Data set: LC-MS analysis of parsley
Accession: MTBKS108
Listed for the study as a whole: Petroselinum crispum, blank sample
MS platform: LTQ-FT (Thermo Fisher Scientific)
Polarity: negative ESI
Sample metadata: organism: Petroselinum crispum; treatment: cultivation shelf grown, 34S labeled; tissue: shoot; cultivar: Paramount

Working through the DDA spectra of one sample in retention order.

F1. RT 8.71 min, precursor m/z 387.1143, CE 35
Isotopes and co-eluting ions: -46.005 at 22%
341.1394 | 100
Precursor ion composition C21H18F3N2S-; no structure assigned.
Peak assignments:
- m/z 341.1394 C21H18F3N-•

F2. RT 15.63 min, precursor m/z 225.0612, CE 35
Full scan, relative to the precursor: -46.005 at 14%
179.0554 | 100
The ion is C7H13O8-.
Peak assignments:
- m/z 179.0554 C6H11O6- (CH2O2 lost)

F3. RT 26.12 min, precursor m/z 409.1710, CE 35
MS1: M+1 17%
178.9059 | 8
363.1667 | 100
The ion is C17H29O11-.
Peak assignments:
- m/z 363.1667 C16H27O9- (CH2O2 lost)

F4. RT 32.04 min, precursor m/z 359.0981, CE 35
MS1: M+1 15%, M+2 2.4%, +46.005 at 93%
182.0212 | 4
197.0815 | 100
The ion is C15H19O10-.
Peak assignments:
- m/z 197.0815 C10H13O4- (C5H6O6 lost)

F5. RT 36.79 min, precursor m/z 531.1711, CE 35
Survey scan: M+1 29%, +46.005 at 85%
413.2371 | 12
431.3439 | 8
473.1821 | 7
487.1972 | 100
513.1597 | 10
No annotation.

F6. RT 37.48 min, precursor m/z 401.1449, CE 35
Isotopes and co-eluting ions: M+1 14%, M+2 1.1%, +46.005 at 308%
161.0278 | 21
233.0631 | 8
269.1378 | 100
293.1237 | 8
C20H22FN4O2S- fits the precursor and fragments; [M-H]- of C20H23FN4O2S. Structure not assigned.
Peak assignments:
- m/z 293.1237 C14H18FN4S- (C6H4O2 lost)

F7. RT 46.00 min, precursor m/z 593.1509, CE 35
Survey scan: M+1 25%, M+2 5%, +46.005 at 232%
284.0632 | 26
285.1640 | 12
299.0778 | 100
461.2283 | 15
The ion is C27H29O15-.
Peak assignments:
- m/z 285.1640 C22H21-
- m/z 299.0778 C13H15O8-

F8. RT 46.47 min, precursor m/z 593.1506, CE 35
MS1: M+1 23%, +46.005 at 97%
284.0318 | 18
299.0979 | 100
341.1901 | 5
The ion is C27H29O15-.
Peak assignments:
- m/z 284.0318 C15H8O6-•
- m/z 299.0979 C10H19O10-

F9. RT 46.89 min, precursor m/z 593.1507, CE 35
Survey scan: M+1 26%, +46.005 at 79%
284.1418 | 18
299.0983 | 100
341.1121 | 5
The ion is C27H29O15-.
Peak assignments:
- m/z 284.1418 C18H20O3-•
- m/z 299.0983 C10H19O10-

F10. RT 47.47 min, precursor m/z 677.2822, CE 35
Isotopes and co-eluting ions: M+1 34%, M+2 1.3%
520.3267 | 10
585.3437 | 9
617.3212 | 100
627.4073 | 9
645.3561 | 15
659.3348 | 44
Unknown.

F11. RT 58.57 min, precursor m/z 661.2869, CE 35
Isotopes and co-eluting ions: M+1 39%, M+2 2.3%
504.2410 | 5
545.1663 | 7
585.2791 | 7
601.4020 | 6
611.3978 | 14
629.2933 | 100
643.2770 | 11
C33H40F3N4O7- fits the precursor and fragments; [M-H]- of C33H41F3N4O7. Structure not assigned.
Peak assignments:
- m/z 545.1663 C26H24F3N4O6- (C7H16O lost)
- m/z 643.2770 C33H38F3N4O6- (H2O lost)

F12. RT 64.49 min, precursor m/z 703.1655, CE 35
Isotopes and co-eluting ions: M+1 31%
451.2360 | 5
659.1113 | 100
C29H33F2N2O14S- fits the precursor and fragments; [M-H]- of C29H34F2N2O14S. Structure not assigned.
Peak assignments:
- m/z 659.1113 C27H27F2NO14S-•

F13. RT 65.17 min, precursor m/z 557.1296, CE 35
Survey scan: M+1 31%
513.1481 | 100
Level 4: C20H22F3N8O6P | [M-H]-.

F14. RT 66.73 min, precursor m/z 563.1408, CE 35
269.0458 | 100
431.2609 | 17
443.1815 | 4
Ion C26H27O14-, likely [M-H]- of C26H28O14; structure open.
Peak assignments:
- m/z 269.0458 C15H9O5-
Candidates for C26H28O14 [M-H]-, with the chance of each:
- 20% Apiin, O=c1cc(-c2ccc(O)cc2)oc2cc(OC3OC(CO)C(O)C(O)C3OC3OCC(O)(CO)C3O)cc(O)c12
- 3% 7-O-[beta-arabinopyranosyl-(1->6)-glucosyl]apigenin, O=c1cc(-c2ccc(O)cc2)oc2cc(OC3OC(COC4OCC(O)C(O)C4O)C(O)C(O)C3O)cc(O)c12
- 77% other

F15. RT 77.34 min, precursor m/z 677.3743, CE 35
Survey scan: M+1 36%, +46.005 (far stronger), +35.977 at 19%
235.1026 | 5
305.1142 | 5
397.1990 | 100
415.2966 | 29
C36H47F2N8O3- fits the precursor and fragments; [M-H]- of C36H48F2N8O3. Structure not assigned.
Peak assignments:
- m/z 305.1142 C21H15F2-

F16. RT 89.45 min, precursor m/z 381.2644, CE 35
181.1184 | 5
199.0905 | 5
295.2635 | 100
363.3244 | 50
The ion is C22H37O5-.
Peak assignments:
- m/z 295.2635 C19H35O2- (C3H2O3 lost)
Candidates, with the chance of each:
- 11% misoprostol, CCCCC(C)(O)CC=CC1C(O)CC(=O)C1CCCCCCC(=O)OC as [M-H]-
- 3% Pregnanetriol, CC(O)C1(O)CCC2C3CCC4CC(O)CCC4(C)C3CCC21C as [M+HCOO]-
- 86% other

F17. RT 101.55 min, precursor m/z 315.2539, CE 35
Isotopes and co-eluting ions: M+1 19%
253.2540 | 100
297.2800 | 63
The ion is C18H35O4-. Class: Fatty Acyls.
Peak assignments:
- m/z 253.2540 C17H33O- (CH2O3 lost)
